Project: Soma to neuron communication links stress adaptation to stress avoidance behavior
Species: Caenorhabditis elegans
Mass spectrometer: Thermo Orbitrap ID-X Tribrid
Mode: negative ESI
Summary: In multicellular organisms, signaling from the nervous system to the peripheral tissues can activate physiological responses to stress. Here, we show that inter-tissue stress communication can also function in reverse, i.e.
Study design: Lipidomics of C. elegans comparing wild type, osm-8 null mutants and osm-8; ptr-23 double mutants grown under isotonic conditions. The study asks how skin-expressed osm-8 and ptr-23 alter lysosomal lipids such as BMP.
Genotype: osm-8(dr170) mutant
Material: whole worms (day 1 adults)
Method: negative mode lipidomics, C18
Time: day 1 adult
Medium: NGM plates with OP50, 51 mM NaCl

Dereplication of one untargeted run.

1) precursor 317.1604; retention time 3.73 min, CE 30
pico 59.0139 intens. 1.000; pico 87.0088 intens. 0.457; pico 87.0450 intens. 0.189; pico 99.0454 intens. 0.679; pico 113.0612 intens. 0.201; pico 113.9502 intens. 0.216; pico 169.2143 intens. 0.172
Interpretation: The ion is C15H25O7-. (p = 0.92).
Peaks:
m/z 59.0139 C2H3O2-
m/z 87.0088 C3H3O3-
m/z 87.0450 C4H7O2-
m/z 99.0454 C5H7O2-
m/z 113.0612 C6H9O2-

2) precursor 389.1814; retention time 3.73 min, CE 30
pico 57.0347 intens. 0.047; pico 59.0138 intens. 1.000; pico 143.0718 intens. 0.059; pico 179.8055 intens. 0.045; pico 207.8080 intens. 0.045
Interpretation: The ion is C18H29O9-. (p = 0.99).
Peaks:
m/z 57.0347 C3H5O-
m/z 59.0138 C2H3O2-
m/z 143.0718 C7H11O3-

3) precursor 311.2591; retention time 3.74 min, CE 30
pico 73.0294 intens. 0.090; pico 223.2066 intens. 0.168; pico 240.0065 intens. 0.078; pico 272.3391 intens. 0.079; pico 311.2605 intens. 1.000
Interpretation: The ion is C19H35O3-. (p = 0.96).
Peaks:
m/z 73.0294 C3H5O2-
m/z 223.2066 C15H27O-
m/z 311.2605 C19H35O3- precursor

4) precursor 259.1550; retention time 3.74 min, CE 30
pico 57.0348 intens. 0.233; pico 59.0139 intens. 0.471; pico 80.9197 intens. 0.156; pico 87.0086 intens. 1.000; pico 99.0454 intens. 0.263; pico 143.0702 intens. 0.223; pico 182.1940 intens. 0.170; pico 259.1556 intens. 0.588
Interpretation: The ion is C13H23O5-. (p = 1.00).
Peaks:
m/z 57.0348 C3H5O-
m/z 59.0139 C2H3O2-
m/z 87.0086 C3H3O3-
m/z 99.0454 C5H7O2-
m/z 259.1556 C13H23O5- precursor

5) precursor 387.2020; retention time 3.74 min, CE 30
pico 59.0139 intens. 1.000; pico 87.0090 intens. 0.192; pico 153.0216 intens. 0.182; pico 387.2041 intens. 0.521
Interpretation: The ion is C19H31O8-. (p = 0.92).
Peaks:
m/z 59.0139 C2H3O2-
m/z 87.0090 C3H3O3-
m/z 387.2041 C19H31O8- precursor
